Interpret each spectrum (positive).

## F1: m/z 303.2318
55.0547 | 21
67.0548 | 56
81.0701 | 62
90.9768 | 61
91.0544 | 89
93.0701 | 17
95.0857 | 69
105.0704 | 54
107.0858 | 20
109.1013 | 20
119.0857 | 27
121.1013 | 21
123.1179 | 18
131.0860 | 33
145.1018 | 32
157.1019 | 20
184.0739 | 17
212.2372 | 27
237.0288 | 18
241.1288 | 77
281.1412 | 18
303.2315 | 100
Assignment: Ion formula C20H31O2+; adduct and structure open. Retention 6.6 min.
Peak formulas, by exact mass: 303.2315 C20H31O2+ (precursor) | 157.1019 C12H13+ | 145.1018 C11H13+ | 131.0860 C10H11+ | 123.1179 C9H15+ | 121.1013 C9H13+ | 119.0857 C9H11+ | 109.1013 C8H13+ | 107.0858 C8H11+ | 105.0704 C8H9+ | 95.0857 C7H11+ | 93.0701 C7H9+ | 91.0544 C7H7+ | 81.0701 C6H9+ | 67.0548 C5H7+ | 55.0547 C4H7+

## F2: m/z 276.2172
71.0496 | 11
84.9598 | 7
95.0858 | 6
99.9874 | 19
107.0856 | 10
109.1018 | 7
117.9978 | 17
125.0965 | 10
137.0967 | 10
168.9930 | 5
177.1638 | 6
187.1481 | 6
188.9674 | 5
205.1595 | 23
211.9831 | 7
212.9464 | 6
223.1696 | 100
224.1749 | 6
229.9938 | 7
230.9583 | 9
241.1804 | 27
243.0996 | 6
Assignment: C14H30NO4+; most likely C14H26O4 as [M+NH4]+. No structure assigned. Retention 3.8 min.
Peak formulas, by exact mass: 241.1804 C14H25O3+ (H2O + NH3 lost) | 223.1696 C14H23O2+ (2 H2O + NH3 lost) | 205.1595 C14H21O+ (H9NO3 lost) | 187.1481 C14H19+ (H11NO4 lost) | 177.1638 C13H21+ (CH9NO4 lost) | 137.0967 C9H13O+ | 125.0965 C8H13O+ | 109.1018 C8H13+ | 107.0856 C8H11+ | 95.0858 C7H11+ | 71.0496 C4H7O+

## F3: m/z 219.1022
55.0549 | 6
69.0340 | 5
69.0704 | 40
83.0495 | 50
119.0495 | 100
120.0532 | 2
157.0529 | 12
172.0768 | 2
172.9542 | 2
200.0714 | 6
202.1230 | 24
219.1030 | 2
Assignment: Ion formula C13H15O3+; adduct and structure open. Retention 3.8 min.
Ranked candidates for C13H16O4 [M+H-H2O]+: [(2R,3R)-3-hydroxyoxolan-2-yl]methyl 4-methylbenzoate, Cc1ccc(C(=O)OCC2OCCC2O)cc1, p=0.10 | other, p=0.90
Peak formulas, by exact mass: 219.1030 C13H15O3+ (precursor) | 119.0495 C8H7O+ | 83.0495 C5H7O+ | 69.0704 C5H9+ | 69.0340 C4H5O+ | 55.0549 C4H7+

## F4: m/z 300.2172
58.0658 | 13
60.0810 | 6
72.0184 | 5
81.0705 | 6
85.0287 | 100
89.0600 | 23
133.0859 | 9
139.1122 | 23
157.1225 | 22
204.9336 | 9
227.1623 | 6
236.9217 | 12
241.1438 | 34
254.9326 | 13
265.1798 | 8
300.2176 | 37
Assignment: Lipid: CAR 9:1 (C16H29NO4, [M+H]+). Double-bond position and branching are not determined. Retention 3.9 min.
Peak formulas, by exact mass: 300.2176 C16H30NO4+ (precursor) | 265.1798 C16H25O3+ (H2O + NH3 lost) | 241.1438 C13H21O4+ (C3H9N lost) | 157.1225 C9H17O2+ | 139.1122 C9H15O+ | 85.0287 C4H5O2+ | 81.0705 C6H9+ | 60.0810 C3H10N+ | 58.0658 C3H8N+

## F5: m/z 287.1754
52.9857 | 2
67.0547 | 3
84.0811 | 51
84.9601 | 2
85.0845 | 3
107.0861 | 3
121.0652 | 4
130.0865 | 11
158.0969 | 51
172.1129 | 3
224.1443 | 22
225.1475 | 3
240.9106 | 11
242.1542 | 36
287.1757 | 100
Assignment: Best ion formula, uncertain: C17H23N2O2+. Retention 4.0 min.
Peak formulas, by exact mass: 287.1757 C17H23N2O2+ (precursor) | 242.1542 C16H20NO+ (CH3NO lost) | 224.1443 C16H18N+ (CH5NO2 lost) | 172.1129 C12H14N+ | 158.0969 C11H12N+ | 130.0865 C6H12NO2+ | 121.0652 C8H9O+ | 107.0861 C8H11+ | 84.0811 C5H10N+ | 67.0547 C5H7+

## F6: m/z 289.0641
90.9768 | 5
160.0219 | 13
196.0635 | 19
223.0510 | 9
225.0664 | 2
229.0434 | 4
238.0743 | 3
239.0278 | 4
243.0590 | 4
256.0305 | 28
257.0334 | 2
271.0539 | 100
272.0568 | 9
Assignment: C14H13N2O3S+; most likely C14H12N2O3S as [M+H]+. No structure assigned. Retention 4.2 min.
Peak formulas, by exact mass: 271.0539 C14H11N2O2S+ (H2O lost) | 256.0305 C13H8N2O2S+• | 243.0590 C13H11N2OS+ (CH2O2 lost) | 239.0278 C13H7N2OS+ (CH6O2 lost) | 229.0434 C12H9N2OS+ (C2H4O2 lost) | 223.0510 C13H7N2O2+ (CH6OS lost) | 196.0635 C12H8N2O+• | 160.0219 C9H6NS+

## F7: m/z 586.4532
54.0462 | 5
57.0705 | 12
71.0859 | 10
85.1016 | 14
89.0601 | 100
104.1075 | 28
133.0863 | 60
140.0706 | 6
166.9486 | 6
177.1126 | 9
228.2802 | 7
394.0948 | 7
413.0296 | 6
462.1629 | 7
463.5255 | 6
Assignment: Ion formula C29H64NO10+; adduct and structure open. Class: Organooxygen compounds. Retention 6.7 min.
Peak formulas, by exact mass: 177.1126 C8H17O4+ | 133.0863 C6H13O3+ | 89.0601 C4H9O2+ | 85.1016 C6H13+ | 71.0859 C5H11+ | 57.0705 C4H9+

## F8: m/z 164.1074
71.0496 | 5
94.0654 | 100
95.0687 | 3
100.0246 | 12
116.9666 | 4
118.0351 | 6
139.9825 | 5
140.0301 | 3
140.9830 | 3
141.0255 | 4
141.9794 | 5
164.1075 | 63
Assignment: C10H14NO+; most likely C10H13NO as [M+H]+. No structure assigned. Retention 3.7 min.
Ranked candidates for C10H13NO [M+H]+: N-phenylbutanamide, CCCC(=O)Nc1ccccc1, p=0.43 | 2-methyl-N-phenylpropanamide, CC(C)C(=O)Nc1ccccc1, p=0.03 | other, p=0.54
Peak formulas, by exact mass: 164.1075 C10H14NO+ (precursor) | 94.0654 C6H8N+ (C4H6O lost) | 71.0496 C4H7O+ (C6H7N lost)

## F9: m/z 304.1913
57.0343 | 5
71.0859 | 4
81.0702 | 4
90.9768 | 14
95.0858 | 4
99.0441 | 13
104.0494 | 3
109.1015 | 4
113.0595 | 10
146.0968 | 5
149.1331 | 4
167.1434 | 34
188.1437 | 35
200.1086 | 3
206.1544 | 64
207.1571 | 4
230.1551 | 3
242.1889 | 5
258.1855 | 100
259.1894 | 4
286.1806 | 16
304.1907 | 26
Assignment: Ion formula C18H26NO3+; adduct and structure open. Retention 5.1 min.
Peak formulas, by exact mass: 304.1907 C18H26NO3+ (precursor) | 286.1806 C18H24NO2+ (H2O lost) | 258.1855 C17H24NO+ (CH2O2 lost) | 206.1544 C13H20NO+ (C5H6O2 lost) | 188.1437 C13H18N+ | 167.1434 C11H19O+ | 146.0968 C10H12N+ | 113.0595 C6H9O2+ | 99.0441 C5H7O2+ | 81.0702 C6H9+ | 57.0343 C3H5O+

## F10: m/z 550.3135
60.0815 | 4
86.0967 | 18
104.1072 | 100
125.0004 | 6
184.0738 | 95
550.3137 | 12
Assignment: Ion formula C26H49NO9P+; adduct and structure open. Class: Glycerophospholipids. Retention 4.9 min.
Peak formulas, by exact mass: 550.3137 C26H49NO9P+ (precursor) | 184.0738 C5H15NO4P+ | 125.0004 C2H6O4P+ | 104.1072 C5H14NO+ | 86.0967 C5H12N+ | 60.0815 C3H10N+

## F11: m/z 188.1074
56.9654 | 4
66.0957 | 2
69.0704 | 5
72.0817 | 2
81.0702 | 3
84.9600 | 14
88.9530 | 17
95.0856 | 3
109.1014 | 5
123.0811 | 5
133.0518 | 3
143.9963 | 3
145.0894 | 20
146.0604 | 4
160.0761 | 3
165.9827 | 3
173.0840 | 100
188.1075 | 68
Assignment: Ion formula C12H14NO+; adduct and structure open. Retention 3.9 min.
Peak formulas, by exact mass: 188.1075 C12H14NO+ (precursor) | 173.0840 C11H11NO+• | 145.0894 C10H11N+• | 123.0811 C8H11O+ (C4H3N lost) | 69.0704 C5H9+

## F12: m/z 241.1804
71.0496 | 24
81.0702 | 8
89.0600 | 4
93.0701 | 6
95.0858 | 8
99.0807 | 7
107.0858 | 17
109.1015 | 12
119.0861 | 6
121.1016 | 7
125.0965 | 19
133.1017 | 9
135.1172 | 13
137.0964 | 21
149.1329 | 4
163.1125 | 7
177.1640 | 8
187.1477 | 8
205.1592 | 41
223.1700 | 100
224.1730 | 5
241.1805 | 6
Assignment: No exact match. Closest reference: FA 18:2;O ([M+H]+ 297.2424), shifted by -56.0626 (-C4H8). Ion C14H25O3+, neutral C14H24O3. The scaffold is a hypothesis. Retention 3.8 min.
Peak formulas, by exact mass: 241.1805 C14H25O3+ (precursor) | 223.1700 C14H23O2+ (H2O lost) | 205.1592 C14H21O+ (2 H2O lost) | 187.1477 C14H19+ (3 H2O lost) | 177.1640 C13H21+ (CH2O2 + H2O lost) | 163.1125 C11H15O+ (C3H10O2 lost) | 149.1329 C11H17+ (C3H8O3 lost) | 135.1172 C10H15+ | 125.0965 C8H13O+ | 121.1016 C9H13+ | 119.0861 C9H11+ | 109.1015 C8H13+ | 107.0858 C8H11+ | 99.0807 C6H11O+ | 95.0858 C7H11+ | 93.0701 C7H9+ | 81.0702 C6H9+ | 71.0496 C4H7O+

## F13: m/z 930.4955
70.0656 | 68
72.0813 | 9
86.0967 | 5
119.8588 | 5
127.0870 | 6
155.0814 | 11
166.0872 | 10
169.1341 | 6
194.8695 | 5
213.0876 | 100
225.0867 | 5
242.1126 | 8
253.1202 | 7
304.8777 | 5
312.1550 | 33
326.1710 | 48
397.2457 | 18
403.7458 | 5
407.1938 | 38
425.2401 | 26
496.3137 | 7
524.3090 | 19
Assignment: C44H68N9O13+; most likely C44H67N9O13 as [M+H]+. No structure assigned. Retention 3.5 min.
Peak formulas, by exact mass: 326.1710 C15H24N3O5+ | 253.1202 C13H13N6+ | 225.0867 C10H13N2O4+ | 213.0876 C9H13N2O4+ | 169.1341 C9H17N2O+ | 166.0872 C9H12NO2+ | 155.0814 C7H11N2O2+ | 127.0870 C6H11N2O+ | 86.0967 C5H12N+ | 72.0813 C4H10N+ | 70.0656 C4H8N+

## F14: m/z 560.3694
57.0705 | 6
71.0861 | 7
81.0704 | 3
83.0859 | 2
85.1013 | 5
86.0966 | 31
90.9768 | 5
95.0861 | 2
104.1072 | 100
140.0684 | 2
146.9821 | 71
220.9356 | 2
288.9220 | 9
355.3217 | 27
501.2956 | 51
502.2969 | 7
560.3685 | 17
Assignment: Ion formula C27H56NNaO7P+; adduct and structure open. Class: Glycerophospholipids. Retention 7.1 min.
Peak formulas, by exact mass: 560.3685 C27H56NNaO7P+ (precursor) | 501.2956 C24H47NaO7P+ (C3H9N lost) | 355.3217 C22H43O3+ | 146.9821 C2H5NaO4P+ | 104.1072 C5H14NO+ | 86.0966 C5H12N+ | 85.1013 C6H13+ | 71.0861 C5H11+ | 57.0705 C4H9+

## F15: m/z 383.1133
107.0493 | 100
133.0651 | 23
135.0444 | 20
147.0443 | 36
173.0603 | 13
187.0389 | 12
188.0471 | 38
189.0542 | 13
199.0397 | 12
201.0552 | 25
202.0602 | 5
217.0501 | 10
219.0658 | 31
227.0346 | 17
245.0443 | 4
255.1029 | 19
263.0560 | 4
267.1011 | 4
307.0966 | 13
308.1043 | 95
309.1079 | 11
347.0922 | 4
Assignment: Best ion formula, uncertain: C21H19O7+. Retention 3.3 min.
Peak formulas, by exact mass: 347.0922 C21H15O5+ (2 H2O lost) | 308.1043 C19H16O4+• | 307.0966 C19H15O4+ (C2H4O3 lost) | 267.1011 C17H15O3+ | 263.0560 C13H11O6+ | 255.1029 C16H15O3+ | 245.0443 C13H9O5+ | 227.0346 C13H7O4+ | 219.0658 C12H11O4+ | 217.0501 C12H9O4+ | 201.0552 C12H9O3+ | 199.0397 C12H7O3+ | 189.0542 C11H9O3+ | 188.0471 C11H8O3+• | 187.0389 C11H7O3+ | 173.0603 C11H9O2+ | 147.0443 C9H7O2+ | 135.0444 C8H7O2+ | 133.0651 C9H9O+ | 107.0493 C7H7O+

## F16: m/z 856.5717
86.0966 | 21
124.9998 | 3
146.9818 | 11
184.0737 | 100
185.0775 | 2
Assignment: Unknown. Retention 7.7 min.

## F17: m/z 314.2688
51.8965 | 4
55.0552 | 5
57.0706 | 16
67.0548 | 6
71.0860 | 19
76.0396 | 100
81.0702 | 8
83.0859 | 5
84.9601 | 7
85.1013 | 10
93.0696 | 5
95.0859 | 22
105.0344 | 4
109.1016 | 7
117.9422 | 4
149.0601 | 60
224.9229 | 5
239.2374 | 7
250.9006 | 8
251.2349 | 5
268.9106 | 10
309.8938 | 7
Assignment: Formula C18H35NO3, ion [M+H]+. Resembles N-palmitoylglycine (CCCCCCCCCCCCCCCC(=O)NCC(=O)O) but not peak for peak; possibly an isomer. Chain isomers are possible. Belongs to Carboxylic acids and derivatives. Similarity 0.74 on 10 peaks. Retention 7.3 min.
Peak formulas, by exact mass: 109.1016 C8H13+ | 95.0859 C7H11+ | 93.0696 C7H9+ | 85.1013 C6H13+ | 83.0859 C6H11+ | 81.0702 C6H9+ | 76.0396 C2H6NO2+ | 71.0860 C5H11+ | 67.0548 C5H7+ | 57.0706 C4H9+ | 55.0552 C4H7+

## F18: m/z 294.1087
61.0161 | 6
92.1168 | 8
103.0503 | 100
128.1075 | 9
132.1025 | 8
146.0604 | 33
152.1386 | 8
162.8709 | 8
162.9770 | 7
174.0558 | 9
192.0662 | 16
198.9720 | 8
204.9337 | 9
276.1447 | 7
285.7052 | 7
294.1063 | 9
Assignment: Ion formula C13H16N3O5+; adduct and structure open. Retention 0.7 min.
Peak formulas, by exact mass: 294.1063 C13H16N3O5+ (precursor) | 192.0662 C10H10NO3+ | 174.0558 C10H8NO2+ | 146.0604 C9H8NO+ | 103.0503 C3H7N2O2+

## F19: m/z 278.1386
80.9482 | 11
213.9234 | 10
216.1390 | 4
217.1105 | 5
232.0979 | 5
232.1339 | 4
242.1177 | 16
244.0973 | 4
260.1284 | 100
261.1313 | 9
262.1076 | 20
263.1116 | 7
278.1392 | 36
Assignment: Best ion formula, uncertain: C15H20NO4+. Retention 4.1 min.
Peak formulas, by exact mass: 278.1392 C15H20NO4+ (precursor) | 262.1076 C14H16NO4+ (CH4 lost) | 260.1284 C15H18NO3+ (H2O lost) | 244.0973 C14H14NO3+ (CH6O lost) | 242.1177 C15H16NO2+ (2 H2O lost) | 232.1339 C14H18NO2+ (CH2O2 lost) | 232.0979 C13H14NO3+ (C2H6O lost) | 216.1390 C14H18NO+ (CH2O3 lost)

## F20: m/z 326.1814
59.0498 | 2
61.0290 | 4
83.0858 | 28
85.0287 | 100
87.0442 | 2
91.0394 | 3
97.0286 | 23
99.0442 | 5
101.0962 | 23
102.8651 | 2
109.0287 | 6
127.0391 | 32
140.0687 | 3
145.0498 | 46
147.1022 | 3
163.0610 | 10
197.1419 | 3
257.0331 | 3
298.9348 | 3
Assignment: C13H28NO8+; most likely C13H24O8 as [M+NH4]+. No structure assigned. Class: Fatty Acyls. Retention 2.6 min.
Peak formulas, by exact mass: 163.0610 C6H11O5+ | 145.0498 C6H9O4+ | 127.0391 C6H7O3+ | 109.0287 C6H5O2+ | 101.0962 C6H13O+ | 99.0442 C5H7O2+ | 97.0286 C5H5O2+ | 85.0287 C4H5O2+ | 83.0858 C6H11+

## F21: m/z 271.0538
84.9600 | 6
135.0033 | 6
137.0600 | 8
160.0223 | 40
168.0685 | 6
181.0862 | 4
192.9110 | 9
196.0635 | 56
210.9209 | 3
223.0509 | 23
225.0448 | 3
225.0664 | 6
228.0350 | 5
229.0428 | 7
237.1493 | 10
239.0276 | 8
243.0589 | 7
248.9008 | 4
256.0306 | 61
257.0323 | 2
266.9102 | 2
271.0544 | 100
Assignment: Best ion formula, uncertain: C14H11N2O2S+. Retention 4.2 min.
Peak formulas, by exact mass: 271.0544 C14H11N2O2S+ (precursor) | 256.0306 C13H8N2O2S+• | 243.0589 C13H11N2OS+ (CO lost) | 239.0276 C13H7N2OS+ (CH4O lost) | 229.0428 C12H9N2OS+ (C2H2O lost) | 225.0664 C13H9N2O2+ (CH2S lost) | 223.0509 C13H7N2O2+ (CH4S lost) | 196.0635 C12H8N2O+• | 160.0223 C9H6NS+

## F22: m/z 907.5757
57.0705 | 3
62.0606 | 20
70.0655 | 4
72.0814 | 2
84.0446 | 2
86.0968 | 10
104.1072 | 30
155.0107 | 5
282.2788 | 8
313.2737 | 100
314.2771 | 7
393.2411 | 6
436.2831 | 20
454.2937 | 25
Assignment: Ion formula C42H89N2O14P2+; adduct and structure open. Class: Glycerophospholipids. Retention 6.2 min.
Peak formulas, by exact mass: 454.2937 C21H45NO7P+ | 436.2831 C21H43NO6P+ | 313.2737 C19H37O3+ | 282.2788 C18H36NO+ | 155.0107 C3H8O5P+ | 104.1072 C5H14NO+ | 86.0968 C5H12N+ | 70.0655 C4H8N+ | 62.0606 C2H8NO+

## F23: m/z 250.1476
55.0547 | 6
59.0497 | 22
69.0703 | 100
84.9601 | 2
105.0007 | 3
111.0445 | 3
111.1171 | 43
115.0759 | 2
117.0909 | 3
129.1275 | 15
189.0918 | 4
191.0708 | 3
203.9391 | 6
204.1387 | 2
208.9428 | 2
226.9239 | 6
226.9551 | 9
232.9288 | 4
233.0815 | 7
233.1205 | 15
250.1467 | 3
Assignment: Ion formula C11H24NO3S+; adduct and structure open. Class: Carboxylic acids and derivatives. Retention 3.0 min.
Peak formulas, by exact mass: 250.1467 C11H24NO3S+ (precursor) | 233.1205 C11H21O3S+ (NH3 lost) | 129.1275 C8H17O+ | 111.1171 C8H15+ | 69.0703 C5H9+ | 59.0497 C3H7O+ | 55.0547 C4H7+

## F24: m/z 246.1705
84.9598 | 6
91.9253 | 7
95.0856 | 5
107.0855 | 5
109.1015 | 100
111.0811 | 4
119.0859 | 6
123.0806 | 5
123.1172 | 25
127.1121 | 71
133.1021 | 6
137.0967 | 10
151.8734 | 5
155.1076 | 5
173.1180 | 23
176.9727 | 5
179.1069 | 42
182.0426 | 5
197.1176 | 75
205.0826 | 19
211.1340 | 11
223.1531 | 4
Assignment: C12H24NO4+; most likely C12H20O4 as [M+NH4]+. No structure assigned. Class: Keto acids and derivatives. Retention 3.9 min.
Peak formulas, by exact mass: 211.1340 C12H19O3+ (H2O + NH3 lost) | 197.1176 C11H17O3+ (CH7NO lost) | 179.1069 C11H15O2+ (CH9NO2 lost) | 173.1180 C9H17O3+ (C3H7NO lost) | 155.1076 C9H15O2+ (C3H9NO2 lost) | 137.0967 C9H13O+ | 133.1021 C10H13+ | 127.1121 C8H15O+ | 123.1172 C9H15+ | 123.0806 C8H11O+ | 119.0859 C9H11+ | 111.0811 C7H11O+ | 109.1015 C8H13+ | 107.0855 C8H11+ | 95.0856 C7H11+

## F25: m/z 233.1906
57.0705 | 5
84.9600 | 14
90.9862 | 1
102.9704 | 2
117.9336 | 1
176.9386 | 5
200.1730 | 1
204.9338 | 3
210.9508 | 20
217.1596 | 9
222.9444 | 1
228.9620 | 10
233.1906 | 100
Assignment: No annotation. Retention 3.6 min.
